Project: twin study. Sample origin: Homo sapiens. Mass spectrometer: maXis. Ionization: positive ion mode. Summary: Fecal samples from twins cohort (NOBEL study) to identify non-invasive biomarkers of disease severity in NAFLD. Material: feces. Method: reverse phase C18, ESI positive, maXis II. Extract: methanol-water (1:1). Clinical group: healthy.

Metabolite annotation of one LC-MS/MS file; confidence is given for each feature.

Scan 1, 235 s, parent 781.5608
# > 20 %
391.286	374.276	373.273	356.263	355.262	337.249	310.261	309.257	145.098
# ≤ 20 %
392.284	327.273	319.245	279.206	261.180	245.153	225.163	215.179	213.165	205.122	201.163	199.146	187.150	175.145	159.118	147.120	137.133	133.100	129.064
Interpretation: The ion is C48H77O8+.
Peak assignments: 133.100 = C10H13+ | 137.133 = C10H17+ | 199.146 = C15H19+ | 201.163 = C15H21+ | 205.122 = C13H17O2+ | 215.179 = C16H23+ | 225.163 = C17H21+ | 245.153 = C16H21O2+ | 309.257 = C23H33+ | 319.245 = C17H35O5+ | 337.249 = C24H33O+ | 355.262 = C24H35O2+ | 373.273 = C24H37O3+

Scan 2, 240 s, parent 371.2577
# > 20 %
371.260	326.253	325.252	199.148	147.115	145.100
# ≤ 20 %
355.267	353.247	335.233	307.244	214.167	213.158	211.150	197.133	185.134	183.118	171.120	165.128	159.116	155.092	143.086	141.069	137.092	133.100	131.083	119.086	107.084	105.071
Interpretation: The ion is C24H35O3+.
Ranked candidates for C24H34O3 [M+H]+: CC(CCC(=O)O)C1CCC2C3C=CC4C=CCCC4(C)C3CC(=O)C12C (in silico) 0.10 | 3-Oxo-5beta-chola-8(14),11-dien-24-oic Acid, CC(CCC(=O)O)C1CCC2=C3CCC4CC(=O)CCC4(C)C3C=CC21C 0.04 | other 0.86
Peak assignments: 119.086 = C9H11+ | 133.100 = C10H13+ | 141.069 = C11H9+ | 143.086 = C11H11+ | 145.100 = C11H13+ | 147.115 = C11H15+ | 159.116 = C12H15+ | 197.133 = C15H17+ | 199.148 = C15H19+ | 325.252 = C23H33O+ loss of CH2O2 | 335.233 = C24H31O+ loss of 2 H2O | 353.247 = C24H33O2+ loss of H2O | 371.260 = C24H35O3+ precursor

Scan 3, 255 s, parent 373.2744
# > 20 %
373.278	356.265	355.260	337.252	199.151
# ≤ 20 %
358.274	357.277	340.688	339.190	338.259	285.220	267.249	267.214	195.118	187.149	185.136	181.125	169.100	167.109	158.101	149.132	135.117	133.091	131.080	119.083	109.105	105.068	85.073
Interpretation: The ion is C24H37O3+.
Peak assignments: 135.117 = C10H15+ | 149.132 = C11H17+ | 169.100 = C13H13+ | 285.220 = C20H29O+ loss of C4H8O2 | 337.252 = C24H33O+ loss of 2 H2O | 338.259 = C24H34O+• | 355.260 = C24H35O2+ loss of H2O

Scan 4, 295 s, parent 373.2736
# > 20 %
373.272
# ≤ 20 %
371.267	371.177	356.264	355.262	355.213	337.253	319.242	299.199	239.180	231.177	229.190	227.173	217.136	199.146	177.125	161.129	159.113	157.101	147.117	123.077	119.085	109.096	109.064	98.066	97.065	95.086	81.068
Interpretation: The ion is C24H37O3+.
Peak assignments: 97.065 = C6H9O+ | 109.064 = C7H9O+ | 119.085 = C9H11+ | 199.146 = C15H19+ | 299.199 = C20H27O2+ loss of C4H10O | 319.242 = C24H31+ loss of 3 H2O | 337.253 = C24H33O+ loss of 2 H2O | 355.262 = C24H35O2+ loss of H2O

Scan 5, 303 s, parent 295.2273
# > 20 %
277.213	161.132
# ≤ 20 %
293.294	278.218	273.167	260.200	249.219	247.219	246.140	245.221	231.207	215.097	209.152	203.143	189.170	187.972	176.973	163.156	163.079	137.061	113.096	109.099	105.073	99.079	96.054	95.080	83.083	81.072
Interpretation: The ion is C18H31O3+.
Peak assignments: 113.096 = C7H13O+ | 161.132 = C12H17+ | 209.152 = C13H21O2+ loss of C5H10O | 249.219 = C17H29O+ loss of CH2O2 | 277.213 = C18H29O2+ loss of H2O

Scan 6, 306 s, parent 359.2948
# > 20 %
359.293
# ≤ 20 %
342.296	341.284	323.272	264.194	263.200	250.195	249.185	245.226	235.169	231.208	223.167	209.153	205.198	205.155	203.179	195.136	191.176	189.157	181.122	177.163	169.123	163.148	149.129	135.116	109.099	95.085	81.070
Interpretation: The ion is C24H39O2+.
Peak assignments: 81.070 = C6H9+ | 95.085 = C7H11+ | 135.116 = C10H15+ | 163.148 = C12H19+ | 177.163 = C13H21+ | 181.122 = C11H17O2+ | 195.136 = C12H19O2+ | 203.179 = C15H23+ | 209.153 = C13H21O2+ | 223.167 = C14H23O2+ | 235.169 = C15H23O2+ | 245.226 = C18H29+ | 263.200 = C17H27O2+ loss of C7H12 | 323.272 = C24H35+ loss of 2 H2O | 341.284 = C24H37O+ loss of H2O | 359.293 = C24H39O2+ precursor

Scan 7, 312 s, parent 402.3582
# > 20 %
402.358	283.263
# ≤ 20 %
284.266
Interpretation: The ion is C23H48NO4+.
Peak assignments: 283.263 = C18H35O2+ | 402.358 = C23H48NO4+ precursor

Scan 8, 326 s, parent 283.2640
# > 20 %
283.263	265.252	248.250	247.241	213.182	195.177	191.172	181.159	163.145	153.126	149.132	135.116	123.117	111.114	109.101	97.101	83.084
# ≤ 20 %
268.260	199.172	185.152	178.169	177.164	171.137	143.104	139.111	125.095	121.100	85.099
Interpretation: The ion is C18H35O2+.
Peak assignments: 97.101 = C7H13+ | 109.101 = C8H13+ | 121.100 = C9H13+ | 123.117 = C9H15+ | 125.095 = C8H13O+ | 135.116 = C10H15+ | 139.111 = C9H15O+ | 149.132 = C11H17+ | 153.126 = C10H17O+ | 171.137 = C10H19O2+ | 185.152 = C11H21O2+ loss of C7H14 | 247.241 = C18H31+ loss of 2 H2O | 265.252 = C18H33O+ loss of H2O | 283.263 = C18H35O2+ precursor

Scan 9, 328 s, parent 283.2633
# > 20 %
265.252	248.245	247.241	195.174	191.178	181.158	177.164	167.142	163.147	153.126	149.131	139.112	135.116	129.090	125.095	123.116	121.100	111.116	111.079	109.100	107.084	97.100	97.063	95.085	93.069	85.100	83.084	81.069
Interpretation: The ion is C18H35O2+.
Peak assignments: 81.069 = C6H9+ | 83.084 = C6H11+ | 85.100 = C6H13+ | 93.069 = C7H9+ | 95.085 = C7H11+ | 97.063 = C6H9O+ | 97.100 = C7H13+ | 107.084 = C8H11+ | 109.100 = C8H13+ | 111.079 = C7H11O+ | 111.116 = C8H15+ | 121.100 = C9H13+ | 123.116 = C9H15+ | 125.095 = C8H13O+ | 129.090 = C7H13O2+ | 135.116 = C10H15+ | 139.112 = C9H15O+ | 149.131 = C11H17+ | 153.126 = C10H17O+ | 167.142 = C11H19O+ | 181.158 = C12H21O+ | 195.174 = C13H23O+ loss of C5H12O | 247.241 = C18H31+ loss of 2 H2O | 265.252 = C18H33O+ loss of H2O

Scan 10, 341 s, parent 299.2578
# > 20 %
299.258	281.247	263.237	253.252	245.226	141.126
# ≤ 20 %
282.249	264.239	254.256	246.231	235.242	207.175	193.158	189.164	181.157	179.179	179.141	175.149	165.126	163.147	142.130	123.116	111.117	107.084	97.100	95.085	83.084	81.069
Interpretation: The ion is C18H35O3+.
Peak assignments: 81.069 = C6H9+ | 83.084 = C6H11+ | 95.085 = C7H11+ | 97.100 = C7H13+ | 107.084 = C8H11+ | 111.117 = C8H15+ | 123.116 = C9H15+ | 141.126 = C9H17O+ | 163.147 = C12H19+ | 179.179 = C13H23+ | 181.157 = C12H21O+ | 235.242 = C17H31+ loss of CH2O2 + H2O | 245.226 = C18H29+ loss of 3 H2O | 253.252 = C17H33O+ loss of CH2O2 | 263.237 = C18H31O+ loss of 2 H2O | 281.247 = C18H33O2+ loss of H2O | 299.258 = C18H35O3+ precursor

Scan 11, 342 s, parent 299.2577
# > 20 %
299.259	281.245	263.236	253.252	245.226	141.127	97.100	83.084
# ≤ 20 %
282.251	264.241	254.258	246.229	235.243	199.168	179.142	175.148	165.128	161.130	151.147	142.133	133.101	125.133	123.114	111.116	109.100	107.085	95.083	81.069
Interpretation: The ion is C18H35O3+. Class: Fatty Acyls.
Peak assignments: 81.069 = C6H9+ | 83.084 = C6H11+ | 97.100 = C7H13+ | 107.085 = C8H11+ | 109.100 = C8H13+ | 111.116 = C8H15+ | 133.101 = C10H13+ | 141.127 = C9H17O+ | 151.147 = C11H19+ | 199.168 = C12H23O2+ | 245.226 = C18H29+ loss of 3 H2O | 253.252 = C17H33O+ loss of CH2O2 | 263.236 = C18H31O+ loss of 2 H2O | 281.245 = C18H33O2+ loss of H2O | 299.259 = C18H35O3+ precursor

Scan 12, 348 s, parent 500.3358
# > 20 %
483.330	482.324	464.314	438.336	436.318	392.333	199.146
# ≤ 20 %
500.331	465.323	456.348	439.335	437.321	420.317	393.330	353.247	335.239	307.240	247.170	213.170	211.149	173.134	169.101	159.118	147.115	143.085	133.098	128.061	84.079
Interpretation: The ion is C30H46NO5+.
Peak assignments: 143.085 = C11H11+ | 169.101 = C13H13+ | 199.146 = C15H19+ | 307.240 = C23H31+ | 353.247 = C24H33O2+ | 436.318 = C29H42NO2+ loss of CH2O2 + H2O | 438.336 = C29H44NO2+ loss of CH2O3 | 456.348 = C29H46NO3+ loss of CO2 | 464.314 = C30H42NO3+ loss of 2 H2O | 465.323 = C30H43NO3+• | 482.324 = C30H44NO4+ loss of H2O | 500.331 = C30H46NO5+ precursor
